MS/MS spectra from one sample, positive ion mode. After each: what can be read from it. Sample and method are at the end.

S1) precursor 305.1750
(93.0700) 19 [C7H9+]; (97.1013) 22 [C7H13+]; (107.0857) 18 [C8H11+ (C10H14O4 lost)]; (109.0649) 20 [C7H9O+ (C11H16O3 lost)]; (121.0649) 28 [C8H9O+ (C10H16O3 lost)]
(135.0806) 15 [C9H11O+ (C9H14O3 lost)]; (145.1013) 17 [C11H13+ (C7H12O4 lost)]; (149.0600) 31 [C9H9O2+ (C9H16O2 lost)]; (151.0756) 22 [C9H11O2+ (C9H14O2 lost)]; (157.1016) 15 [C12H13+ (C6H12O4 lost)]
(159.1170) 14 [C12H15+ (C6H10O4 lost)]; (161.0963) 15 [C11H13O+ (C7H12O3 lost)]; (163.0755) 14 [C10H11O2+ (C8H14O2 lost)]; (171.1170) 17 [C13H15+ (C5H10O4 lost)]; (175.0755) 16 [C11H11O2+ (C7H14O2 lost)]
(181.0862) 36 [C10H13O3+ (C8H12O lost)]; (185.0963) 14 [C13H13O+ (C5H12O3 lost)]; (187.1119) 20 [C13H15O+ (C5H10O3 lost)]; (203.1068) 14 [C13H15O2+ (C5H10O2 lost)]; (227.1434) 17 [C16H19O+ (C2H6O3 lost)]
(231.1382) 22 [C15H19O2+ (C3H6O2 lost)]; (245.1173) 22 [C15H17O3+ (C3H8O lost)]; (245.1541) 21 [C16H21O2+ (C2H4O2 lost)]; (247.1332) 21 [C15H19O3+ (C3H6O lost)]; (259.1691) 15 [C17H23O2+ (CH2O2 lost)]
(269.1540) 14 [C18H21O2+ (2 H2O lost)]; (287.1642) 37 [C18H23O3+ (H2O lost)]; (305.1750) 100 [C18H25O4+ precursor]
Annotation: The ion is C18H25O4+. (p = 1.00). Eluted at 7.9 min.

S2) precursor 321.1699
(95.0857) 28 [C7H11+]; (105.0699) 24 [C8H9+]; (107.0857) 35 [C8H11+]; (109.0650) 26 [C7H9O+]; (109.1014) 25 [C8H13+]
(145.1015) 29 [C11H13+ (C7H12O5 lost)]; (147.1169) 27 [C11H15+ (C7H10O5 lost)]; (151.0756) 43 [C9H11O2+ (C9H14O3 lost)]; (155.1068) 49 [C9H15O2+ (C9H10O3 lost)]; (157.1013) 26 [C12H13+ (C6H12O5 lost)]
(159.1170) 27 [C12H15+ (C6H10O5 lost)]; (173.0964) 27 [C12H13O+ (C6H12O4 lost)]; (173.1328) 26 [C13H17+ (C5H8O5 lost)]; (175.1120) 24 [C12H15O+ (C6H10O4 lost)]; (187.1118) 24 [C13H15O+ (C5H10O4 lost)]
(193.1223) 38 [C12H17O2+ (C6H8O3 lost)]; (201.1274) 30 [C14H17O+ (C4H8O4 lost)]; (215.1072) 29 [C14H15O2+ (C4H10O3 lost)]; (215.1433) 30 [C15H19O+ (C3H6O4 lost)]; (243.1383) 44 [C16H19O2+ (C2H6O3 lost)]
(257.1532) 30 [C17H21O2+ (CH2O2 + H2O lost)]; (261.1489) 49 [C16H21O3+ (C2H4O2 lost)]; (275.1645) 34 [C17H23O3+ (CH2O2 lost)]; (285.1490) 25 [C18H21O3+ (2 H2O lost)]; (289.1440) 36 [C17H21O4+ (CH4O lost)]
(303.1593) 61 [C18H23O4+ (H2O lost)]; (303.1958) 26; (321.1697) 100 [C18H25O5+ precursor]
Annotation: The ion is C18H25O5+. (p = 1.00). Eluted at 7.9 min.

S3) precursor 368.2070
(105.0701) 19 [C8H9+]; (107.0856) 21 [C8H11+]; (109.0650) 20 [C7H9O+]; (109.1014) 20 [C8H13+]; (116.0708) 18
(133.1014) 20 [C10H13+]; (157.1224) 38 [C9H17O2+]; (169.1225) 27 [C10H17O2+ (C9H13NO4 lost)]; (171.1169) 21 [C13H15+ (C6H15NO6 lost)]; (213.1279) 19
(227.1434) 24 [C16H19O+ (C3H11NO5 lost)]; (231.1382) 19 [C15H19O2+ (C4H11NO4 lost)]; (245.1542) 26 [C16H21O2+ (C3H9NO4 lost)]; (255.1384) 26 [C17H19O2+ (C2H11NO4 lost)]; (259.1330) 21 [C16H19O3+ (C3H11NO3 lost)]
(259.1697) 22 [C17H23O2+ (C2H7NO4 lost)]; (273.1485) 47 [C17H21O3+ (C2H9NO3 lost)]; (287.1642) 48 [C18H23O3+ (CH7NO3 lost)]; (291.1592) 26 [C17H23O4+ (C2H7NO2 lost)]; (301.1436) 39 [C18H21O4+ (CH9NO2 lost)]
(305.1748) 51 [C18H25O4+ (CH5NO2 lost)]; (315.1591) 39 [C19H23O4+ (2 H2O + NH3 lost)]; (315.1961) 19; (319.1543) 61 [C18H23O5+ (CH7NO lost)]; (333.1697) 100 [C19H25O5+ (H2O + NH3 lost)]
(333.2064) 29; (351.1429) 21; (351.1805) 87 [C19H27O6+ (NH3 lost)]
Annotation: The ion is C19H30NO6+. (p = 1.00). Eluted at 7.9 min.

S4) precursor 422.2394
(83.0494) 6 [C5H7O+]; (95.0857) 2; (97.0650) 3; (101.0599) 6 [C5H9O2+]; (111.0442) 41 [C6H7O2+]
(115.0755) 7 [C6H11O2+]; (129.0547) 12 [C6H9O3+]; (143.0705) 11 [C7H11O3+]; (161.0813) 4 [C7H13O4+]; (169.0862) 10 [C9H13O3+]
(187.0967) 12 [C9H15O4+]; (201.1123) 100 [C10H17O4+]; (227.1278) 2; (245.1386) 51 [C12H21O5+ (C7H15NO4 lost)]; (387.2030) 13
Annotation: Likely formula C19H32O9 ([M+NH4]+, ion C19H36NO9+). (p = 0.98). Eluted at 8.0 min.

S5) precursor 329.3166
(81.0700) 2 [C6H9+]; (93.0701) 2 [C7H9+]; (95.0857) 3 [C7H11+]; (105.0701) 2 [C8H9+]; (107.0856) 3 [C8H11+]
(109.0650) 3 [C7H9O+]; (119.0857) 2 [C9H11+]; (128.1438) 3 [C8H18N+]; (131.0858) 2 [C10H11+ (C9H30N2O2 lost)]; (133.1011) 2 [C10H13+ (C9H28N2O2 lost)]
(135.0806) 2 [C9H11O+ (C10H30N2O lost)]; (140.1435) 17 [C9H18N+ (C10H23NO2 lost)]; (142.1592) 3 [C9H20N+ (C10H21NO2 lost)]; (145.1011) 2 [C11H13+ (C8H28N2O2 lost)]; (149.0963) 3 [C10H13O+ (C9H28N2O lost)]
(157.1014) 2; (158.1542) 14 [C9H20NO+ (C10H21NO lost)]; (159.0804) 2; (172.1697) 16 [C10H22NO+ (C9H19NO lost)]; (173.0962) 2
(184.1697) 4 [C11H22NO+ (C8H19NO lost)]; (201.1964) 5 [C11H25N2O+ (C8H16O lost)]; (213.1961) 9 [C12H25N2O+ (C7H16O lost)]; (269.1547) 3; (283.1693) 3
(311.1645) 4; (311.3058) 22 [C19H39N2O+ (H2O lost)]; (329.3166) 100 [C19H41N2O2+ precursor]
Annotation: Likely formula C19H40N2O2 ([M+H]+, ion C19H41N2O2+). (p = 0.90). Eluted at 8.0 min.

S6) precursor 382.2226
(101.0599) 56 [C5H9O2+]; (119.0857) 21 [C9H11+]; (133.1012) 22 [C10H13+]; (135.0805) 20 [C9H11O+]; (155.1069) 22 [C9H15O2+]
(171.1171) 19 [C13H15+]; (259.1333) 19; (259.1692) 19 [C17H23O2+ (C3H9NO4 lost)]; (269.1538) 30 [C18H21O2+ (C2H11NO4 lost)]; (273.1848) 20 [C18H25O2+ (C2H7NO4 lost)]
(283.1696) 24 [C19H23O2+ (CH9NO4 lost)]; (287.1280) 23 [C17H19O4+ (C3H13NO2 lost)]; (287.1645) 41 [C18H23O3+ (C2H9NO3 lost)]; (301.1800) 43 [C19H25O3+ (CH7NO3 lost)]; (305.1383) 20 [C17H21O5+ (C3H11NO lost)]
(305.1751) 25 [C18H25O4+ (C2H7NO2 lost)]; (315.1593) 35 [C19H23O4+ (CH9NO2 lost)]; (319.1539) 30 [C18H23O5+ (C2H9NO lost)]; (319.1909) 42 [C19H27O4+ (CH5NO2 lost)]; (329.1749) 47 [C20H25O4+ (2 H2O + NH3 lost)]
(333.1329) 24; (333.1701) 37 [C19H25O5+ (CH7NO lost)]; (337.1648) 35 [C18H25O6+ (C2H7N lost)]; (347.1480) 31; (347.1858) 100 [C20H27O5+ (H2O + NH3 lost)]
(350.1614) 21; (365.1583) 32; (365.1964) 71 [C20H29O6+ (NH3 lost)]
Annotation: Likely formula C20H28O6 ([M+NH4]+, ion C20H32NO6+). (p = 0.97). Eluted at 8.0 min.

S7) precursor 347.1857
(81.0702) 20 [C6H9+]; (93.0700) 17 [C7H9+]; (95.0493) 17 [C6H7O+]; (95.0857) 18 [C7H11+]; (105.0700) 19 [C8H9+]
(107.0856) 20 [C8H11+]; (109.0650) 18 [C7H9O+]; (109.1014) 18 [C8H13+]; (119.0857) 23 [C9H11+]; (121.1014) 17 [C9H13+]
(123.0806) 17 [C8H11O+]; (133.1012) 19 [C10H13+]; (135.0805) 20 [C9H11O+]; (144.0656) 24; (145.1012) 17 [C11H13+]
(157.1016) 19 [C12H13+ (C8H14O5 lost)]; (171.1171) 19 [C13H15+ (C7H12O5 lost)]; (187.1124) 16 [C13H15O+ (C7H12O4 lost)]; (199.1120) 17 [C14H15O+ (C6H12O4 lost)]; (255.1391) 17 [C17H19O2+ (C3H8O3 lost)]
(269.1539) 21 [C18H21O2+ (C2H6O3 lost)]; (283.1696) 23 [C19H23O2+ (CH2O2 + H2O lost)]; (287.1650) 18 [C18H23O3+ (C2H4O2 lost)]; (301.1801) 24 [C19H25O3+ (CH2O2 lost)]; (311.1647) 18 [C20H23O3+ (2 H2O lost)]
(315.1596) 21 [C19H23O4+ (CH4O lost)]; (329.1747) 43 [C20H25O4+ (H2O lost)]; (347.1850) 100 [C20H27O5+ precursor]
Annotation: The ion is C20H27O5+. (p = 0.99). Eluted at 8.0 min.

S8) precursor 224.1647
(110.0602) 2; (136.0757) 2; (138.0914) 7 [C8H12NO+ (C5H10O lost)]; (150.0912) 3; (152.1071) 4 [C9H14NO+ (C4H8O lost)]
(163.0994) 3; (164.1071) 22 [C10H14NO+ (C3H8O lost)]; (178.1226) 4 [C11H16NO+ (C2H6O lost)]; (180.1383) 2; (206.1541) 72 [C13H20NO+ (H2O lost)]
(224.1647) 100 [C13H22NO2+ precursor]
Annotation: Likely formula C13H21NO2 ([M+H]+, ion C13H22NO2+). (p = 0.85). Eluted at 8.1 min.

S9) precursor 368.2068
(81.0701) 38 [C6H9+]; (105.0701) 32 [C8H9+]; (107.0857) 23 [C8H11+]; (109.0649) 47 [C7H9O+]; (116.0707) 81
(122.0966) 100; (123.0805) 26 [C8H11O+]; (150.0915) 46 [C9H12NO+]; (151.0757) 27 [C9H11O2+]; (164.1071) 51 [C10H14NO+]
(182.1179) 84 [C10H16NO2+ (C9H14O4 lost)]; (192.1020) 81 [C11H14NO2+ (C8H16O4 lost)]; (224.1285) 57 [C12H18NO3+ (C7H12O3 lost)]; (227.1431) 23 [C16H19O+ (C3H11NO5 lost)]; (231.1384) 23 [C15H19O2+ (C4H11NO4 lost)]
(245.1540) 26 [C16H21O2+ (C3H9NO4 lost)]; (255.1380) 29 [C17H19O2+ (C2H11NO4 lost)]; (273.1485) 56 [C17H21O3+ (C2H9NO3 lost)]; (287.1643) 37 [C18H23O3+ (CH7NO3 lost)]; (291.1594) 26 [C17H23O4+ (C2H7NO2 lost)]
(301.1436) 38 [C18H21O4+ (CH9NO2 lost)]; (305.1751) 44 [C18H25O4+ (CH5NO2 lost)]; (315.1593) 31 [C19H23O4+ (2 H2O + NH3 lost)]; (315.1959) 23; (319.1541) 62 [C18H23O5+ (CH7NO lost)]
(333.1696) 95 [C19H25O5+ (H2O + NH3 lost)]; (333.2064) 26; (351.1803) 82 [C19H27O6+ (NH3 lost)]
Annotation: The ion is C19H30NO6+. (p = 0.99). Eluted at 8.1 min.

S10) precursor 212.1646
(79.0545) 7 [C6H7+ (C6H15NO2 lost)]; (81.0701) 24 [C6H9+ (C6H13NO2 lost)]; (83.0858) 31 [C6H11+ (C6H11NO2 lost)]; (86.0602) 4 [C4H8NO+ (C8H14O lost)]; (93.0700) 24 [C7H9+ (C5H13NO2 lost)]
(95.0857) 11 [C7H11+ (C5H11NO2 lost)]; (96.0809) 4 [C6H10N+ (C6H12O2 lost)]; (97.0650) 11 [C6H9O+ (C6H13NO lost)]; (97.1013) 5 [C7H13+ (C5H9NO2 lost)]; (100.0758) 8 [C5H10NO+ (C7H12O lost)]
(107.0857) 22 [C8H11+ (C4H11NO2 lost)]; (109.1013) 8 [C8H13+ (C4H9NO2 lost)]; (110.0966) 4 [C7H12N+ (C5H10O2 lost)]; (111.0806) 13 [C7H11O+ (C5H11NO lost)]; (114.0915) 8 [C6H12NO+ (C6H10O lost)]
(121.1013) 15 [C9H13+ (C3H9NO2 lost)]; (123.1169) 3; (124.1121) 4 [C8H14N+ (C4H8O2 lost)]; (128.1071) 4 [C7H14NO+ (C5H8O lost)]; (135.1170) 5 [C10H15+ (C2H7NO2 lost)]
(149.1327) 65 [C11H17+ (CH5NO2 lost)]; (159.1171) 10 [C12H15+ (2 H2O + NH3 lost)]; (166.1593) 88 [C11H20N+ (CH2O2 lost)]; (167.1432) 22 [C11H19O+ (CH3NO lost)]; (177.1275) 4 [C12H17O+ (H2O + NH3 lost)]
(184.1698) 13 [C11H22NO+ (CO lost)]; (194.1541) 21 [C12H20NO+ (H2O lost)]; (212.1647) 100 [C12H22NO2+ precursor]
Annotation: The ion is C12H22NO2+. (p = 1.00). Eluted at 8.2 min.

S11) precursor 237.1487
(83.0493) 26 [C5H7O+ (C9H14O2 lost)]; (83.0857) 24 [C6H11+ (C8H10O3 lost)]; (93.0700) 12 [C7H9+ (C7H12O3 lost)]; (95.0856) 14 [C7H11+ (C7H10O3 lost)]; (107.0856) 28 [C8H11+ (C6H10O3 lost)]
(109.1013) 21 [C8H13+ (C6H8O3 lost)]; (111.0442) 24 [C6H7O2+ (C8H14O lost)]; (113.0962) 9 [C7H13O+ (C7H8O2 lost)]; (119.0856) 9 [C9H11+ (C5H10O3 lost)]; (121.1013) 22 [C9H13+ (C5H8O3 lost)]
(125.0962) 10 [C8H13O+ (C6H8O2 lost)]; (133.1013) 16 [C10H13+ (C4H8O3 lost)]; (135.0805) 10 [C9H11O+ (C5H10O2 lost)]; (137.0962) 21 [C9H13O+ (C5H8O2 lost)]; (139.0755) 10 [C8H11O2+ (C6H10O lost)]
(149.1326) 36 [C11H17+ (C3H4O3 lost)]; (153.0911) 14 [C9H13O2+ (C5H8O lost)]; (159.1170) 24 [C12H15+ (C2H6O3 lost)]; (161.0962) 22 [C11H13O+ (C3H8O2 lost)]; (173.1326) 11 [C13H17+ (CH2O2 + H2O lost)]
(177.0914) 10 [C11H13O2+ (C3H8O lost)]; (177.1275) 42 [C12H17O+ (C2H4O2 lost)]; (179.1067) 66 [C11H15O2+ (C3H6O lost)]; (191.1431) 25 [C13H19O+ (CH2O2 lost)]; (195.1380) 68 [C12H19O2+ (C2H2O lost)]
(201.1276) 10 [C14H17O+ (2 H2O lost)]; (219.1382) 31 [C14H19O2+ (H2O lost)]; (237.1487) 100 [C14H21O3+ precursor]
Annotation: Likely formula C14H20O3 ([M+H]+, ion C14H21O3+). (p = 0.78). Eluted at 8.2 min.

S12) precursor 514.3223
(83.0858) 35 [C6H11+]; (89.0599) 9 [C4H9O2+]; (99.0442) 3; (111.0806) 41 [C7H11O+]; (117.0548) 47 [C5H9O3+]
(129.0910) 3; (133.0861) 8 [C6H13O3+]; (143.1069) 100 [C8H15O2+]; (155.1069) 34 [C9H15O2+]; (161.0812) 5 [C7H13O4+]
(355.1964) 6 [C15H31O9+ (C8H17NO2 lost)]; (514.3243) 5 [C23H48NO11+ precursor]
Annotation: Likely formula C23H44O11 ([M+NH4]+, ion C23H48NO11+). (p = 0.99). Eluted at 8.2 min.

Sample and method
Source given for the study: Ocean Environmental Samples
Mass spectrometer: Q Exactive
Method: Q Exactive
Project: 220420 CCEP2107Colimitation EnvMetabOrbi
Keywords: Ocean
